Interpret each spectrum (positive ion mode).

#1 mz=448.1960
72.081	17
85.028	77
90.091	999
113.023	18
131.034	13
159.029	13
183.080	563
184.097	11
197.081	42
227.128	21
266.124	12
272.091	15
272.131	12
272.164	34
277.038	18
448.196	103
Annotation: Tentative composition C23H30NO8+. Confidence 0.52. tR 10.2 min.

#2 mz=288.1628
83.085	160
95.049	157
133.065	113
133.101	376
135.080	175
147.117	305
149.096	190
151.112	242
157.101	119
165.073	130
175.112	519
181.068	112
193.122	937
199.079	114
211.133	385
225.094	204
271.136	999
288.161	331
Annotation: Formula only (level 4): ion C14H26NO3S+; adduct uncertain. tR 10.4 min.

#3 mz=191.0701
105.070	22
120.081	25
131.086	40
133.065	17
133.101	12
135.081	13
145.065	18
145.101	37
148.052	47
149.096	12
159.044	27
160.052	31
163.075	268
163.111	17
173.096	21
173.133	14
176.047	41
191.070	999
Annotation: Ion formula C11H11O3+; adduct and structure open. Confidence 1.00. tR 10.2 min.

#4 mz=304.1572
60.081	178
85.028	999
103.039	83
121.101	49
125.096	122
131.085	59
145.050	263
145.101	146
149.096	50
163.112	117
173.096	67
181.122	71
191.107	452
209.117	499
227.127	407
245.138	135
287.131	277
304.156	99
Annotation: Tentative composition C14H26NO4S+. Confidence 0.53. tR 10.3 min.

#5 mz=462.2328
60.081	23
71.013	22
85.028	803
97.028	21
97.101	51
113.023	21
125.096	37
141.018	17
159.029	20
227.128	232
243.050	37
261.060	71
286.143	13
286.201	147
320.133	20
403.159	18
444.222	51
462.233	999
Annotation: Ion formula C21H36NO10+; adduct and structure open. Likely class: Fatty Acyls. Confidence 0.99. tR 10.3 min.

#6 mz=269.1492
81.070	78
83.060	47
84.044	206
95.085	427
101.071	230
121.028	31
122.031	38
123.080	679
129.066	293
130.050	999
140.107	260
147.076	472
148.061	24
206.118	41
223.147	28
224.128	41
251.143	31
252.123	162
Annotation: Ion C13H21N2O4+, likely [M+H]+ of C13H20N2O4; structure open. Likely class: Carboxylic acids and derivatives. Confidence 0.75. tR 10.4 min.

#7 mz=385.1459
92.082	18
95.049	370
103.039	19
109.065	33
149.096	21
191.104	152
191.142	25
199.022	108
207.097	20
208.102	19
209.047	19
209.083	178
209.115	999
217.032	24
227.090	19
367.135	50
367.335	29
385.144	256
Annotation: Ion C16H26NaO9+, likely [M+Na]+ of C16H26O9; structure open. Confidence 0.92. tR 10.2 min.

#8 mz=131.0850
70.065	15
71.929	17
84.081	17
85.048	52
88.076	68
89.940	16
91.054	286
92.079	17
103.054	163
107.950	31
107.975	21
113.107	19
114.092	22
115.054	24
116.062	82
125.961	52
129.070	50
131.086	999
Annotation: Ion formula C10H11+; adduct and structure open. Confidence 1.00. tR 10.3 min.

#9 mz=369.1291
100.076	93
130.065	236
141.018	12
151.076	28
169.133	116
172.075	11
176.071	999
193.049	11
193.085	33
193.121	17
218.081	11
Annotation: Ion C16H21N2O8+, likely [M+NH4]+ of C16H17NO8; structure open. Confidence 0.99. tR 10.0 min.
Structure candidates for C16H17NO8 [M+NH4]+, most likely first: Indolylacetylglucuronide, O=C(Cc1c[nH]c2ccccc12)OC1OC(C(=O)O)C(O)C(O)C1O: 0.18; O=C(O)Cc1cn(C2OC(C(=O)O)C(O)C(O)C2O)c2ccccc12 (in silico): 0.04; something else: 0.78

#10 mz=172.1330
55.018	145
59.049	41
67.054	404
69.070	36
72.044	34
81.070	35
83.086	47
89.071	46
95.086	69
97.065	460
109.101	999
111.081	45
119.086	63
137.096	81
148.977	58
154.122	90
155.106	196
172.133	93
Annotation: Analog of FA 9:2; mass difference +17.0265, +H3N. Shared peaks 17, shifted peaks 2. Ion formula C9H18NO2+. The link is tentative. tR 10.3 min.

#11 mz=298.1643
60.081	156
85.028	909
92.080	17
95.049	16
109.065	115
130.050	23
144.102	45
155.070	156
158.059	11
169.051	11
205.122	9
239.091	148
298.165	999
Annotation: Level 4: C15H24NO5+. tR 10.2 min.

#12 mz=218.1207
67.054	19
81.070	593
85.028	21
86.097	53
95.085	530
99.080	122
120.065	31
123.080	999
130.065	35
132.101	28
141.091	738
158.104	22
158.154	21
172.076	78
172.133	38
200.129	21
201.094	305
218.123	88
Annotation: Tentative composition C10H20NO2S+. Confidence 0.68. tR 10.1 min.

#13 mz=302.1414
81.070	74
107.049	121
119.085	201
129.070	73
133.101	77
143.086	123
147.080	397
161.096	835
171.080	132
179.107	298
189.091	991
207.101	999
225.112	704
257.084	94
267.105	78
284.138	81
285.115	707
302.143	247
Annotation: Ion C14H24NO4S+, likely [M+NH4]+ of C14H20O4S; structure open. Confidence 0.90. tR 10.0 min.

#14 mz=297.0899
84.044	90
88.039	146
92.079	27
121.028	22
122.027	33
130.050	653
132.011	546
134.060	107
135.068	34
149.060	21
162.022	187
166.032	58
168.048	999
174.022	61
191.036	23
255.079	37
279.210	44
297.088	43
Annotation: Ion C13H17N2O4S+; neutral C13H16N2O4S, RDBE 7; structure open. tR 10.3 min.

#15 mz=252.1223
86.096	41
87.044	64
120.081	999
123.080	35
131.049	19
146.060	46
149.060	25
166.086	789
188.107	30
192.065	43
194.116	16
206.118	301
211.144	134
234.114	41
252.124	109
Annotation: Ion C13H18NO4+, likely [M+H]+ of C13H17NO4; structure open. Likely class: Carboxylic acids and derivatives. Confidence 0.98. tR 10.3 min.

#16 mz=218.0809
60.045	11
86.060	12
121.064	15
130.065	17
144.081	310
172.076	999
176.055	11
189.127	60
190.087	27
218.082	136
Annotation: Ion C12H12NO3+, likely [M+H]+ of C12H11NO3; structure open. Confidence 0.90. tR 10.1 min.

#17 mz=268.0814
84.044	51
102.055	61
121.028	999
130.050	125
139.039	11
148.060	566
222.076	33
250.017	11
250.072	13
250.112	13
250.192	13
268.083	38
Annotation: Ion C12H14NO6+, likely [M+H]+ of C12H13NO6; structure open. Likely class: Carboxylic acids and derivatives. Confidence 0.99. tR 10.3 min.
Structure candidates for C12H13NO6 [M+H]+, most likely first: 2-[(2-hydroxybenzoyl)amino]pentanedioic acid, O=C(O)CCC(NC(=O)c1ccccc1O)C(=O)O: 0.28; 2-[(4-hydroxybenzoyl)amino]pentanedioic acid, O=C(O)CCC(NC(=O)c1ccc(O)cc1)C(=O)O: 0.07; something else: 0.65

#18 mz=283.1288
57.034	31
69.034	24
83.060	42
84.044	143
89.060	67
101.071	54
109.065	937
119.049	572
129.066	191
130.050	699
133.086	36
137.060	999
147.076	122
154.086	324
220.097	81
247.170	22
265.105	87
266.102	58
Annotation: Ion C13H19N2O5+, likely [M+H]+ of C13H18N2O5; structure open. Likely class: Carboxylic acids and derivatives. Confidence 0.88. tR 10.3 min.

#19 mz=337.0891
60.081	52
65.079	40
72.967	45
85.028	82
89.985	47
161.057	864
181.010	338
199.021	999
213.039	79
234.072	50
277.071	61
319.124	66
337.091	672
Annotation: Ion C14H18NaO8+, likely [M+Na]+ of C14H18O8; structure open. Likely class: Organooxygen compounds. Confidence 0.97. tR 10.1 min.

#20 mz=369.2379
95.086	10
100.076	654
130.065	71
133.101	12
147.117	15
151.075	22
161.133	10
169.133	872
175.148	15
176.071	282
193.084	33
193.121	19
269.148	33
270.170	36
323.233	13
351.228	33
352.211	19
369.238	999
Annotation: Tentative composition C19H33N2O5+. Confidence 0.90. tR 10.1 min.

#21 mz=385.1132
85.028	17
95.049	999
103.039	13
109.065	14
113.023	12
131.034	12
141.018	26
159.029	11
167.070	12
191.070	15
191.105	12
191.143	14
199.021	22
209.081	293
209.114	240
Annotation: Ion C17H21O10+, likely [M+H]+ of C17H20O10; structure open. Confidence 0.92. tR 10.2 min.

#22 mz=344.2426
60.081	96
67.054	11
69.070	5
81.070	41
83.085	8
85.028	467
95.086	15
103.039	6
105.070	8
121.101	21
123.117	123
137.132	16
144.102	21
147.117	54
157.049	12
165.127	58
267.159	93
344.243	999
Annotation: Lipid: CAR 11:1;O (C18H33NO5, [M+H]+). tR 10.4 min.

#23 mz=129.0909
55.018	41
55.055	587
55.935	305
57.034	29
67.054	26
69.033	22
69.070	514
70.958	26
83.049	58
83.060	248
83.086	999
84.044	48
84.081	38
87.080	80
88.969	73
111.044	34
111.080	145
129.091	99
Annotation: Ion C7H13O2+, likely [M+H]+ of C7H12O2; structure open. Likely class: Lactones. Confidence 0.78. tR 10.1 min.

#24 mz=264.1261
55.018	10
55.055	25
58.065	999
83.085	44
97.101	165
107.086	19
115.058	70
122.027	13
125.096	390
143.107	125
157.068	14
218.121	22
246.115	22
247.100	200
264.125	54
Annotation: Ion C11H22NO4S+, likely [M+H]+ of C11H21NO4S; structure open. Likely class: Carboxylic acids and derivatives. Confidence 0.98. tR 10.4 min.
Structure candidates for C11H21NO4S [M+H]+, most likely first: CCCCCC(CC(=O)O)SCC(N)C(=O)O (in silico): 0.15; 8-(2-amino-2-carboxyethyl)sulfanyloctanoic acid, NC(CSCCCCCCCC(=O)O)C(=O)O: 0.04; something else: 0.81

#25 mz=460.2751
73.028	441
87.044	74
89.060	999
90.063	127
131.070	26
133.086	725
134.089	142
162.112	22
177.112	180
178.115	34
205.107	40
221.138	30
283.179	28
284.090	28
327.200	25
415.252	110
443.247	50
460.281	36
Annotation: Ion C19H42NO11+, likely [M+NH4]+ of C19H38O11; structure open. Likely class: Carboxylic acids and derivatives. Confidence 0.96. tR 10.2 min.
Structure candidates for C19H38O11 [M+NH4]+, most likely first: O=COCCOCCOCCOCCOCCOCCOCCOCCOCCO (in silico): 0.21; something else: 0.79

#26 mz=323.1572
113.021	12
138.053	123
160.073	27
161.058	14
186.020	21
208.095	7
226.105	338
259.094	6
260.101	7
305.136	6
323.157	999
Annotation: Ion C14H24N2NaO5+, likely [M+Na]+ of C14H24N2O5; structure open. Likely class: Carboxylic acids and derivatives. Confidence 0.99. tR 10.3 min.

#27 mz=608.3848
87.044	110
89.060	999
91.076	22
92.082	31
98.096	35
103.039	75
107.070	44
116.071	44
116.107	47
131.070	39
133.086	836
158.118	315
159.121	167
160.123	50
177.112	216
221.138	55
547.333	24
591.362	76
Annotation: Ion formula C26H58NO14+; adduct and structure open. Likely class: Organooxygen compounds. Confidence 0.99. tR 10.1 min.

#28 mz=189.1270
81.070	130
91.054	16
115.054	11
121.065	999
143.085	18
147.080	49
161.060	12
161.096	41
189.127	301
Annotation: Ion formula C13H17O+; adduct and structure open. Likely class: Phenol ethers. Confidence 0.99. tR 10.1 min.

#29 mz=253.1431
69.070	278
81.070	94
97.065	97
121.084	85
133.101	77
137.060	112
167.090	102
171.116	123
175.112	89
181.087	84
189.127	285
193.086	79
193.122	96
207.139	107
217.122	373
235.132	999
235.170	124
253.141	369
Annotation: Ion formula C14H21O4+; adduct and structure open. Confidence 1.00. tR 10.2 min.

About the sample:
Organism or sample type: Homo sapiens
Run details: treatment: nonsmokers; method: LC-MS/MS positive, data-dependent MS2 setting IE1; material: urine
Dataset: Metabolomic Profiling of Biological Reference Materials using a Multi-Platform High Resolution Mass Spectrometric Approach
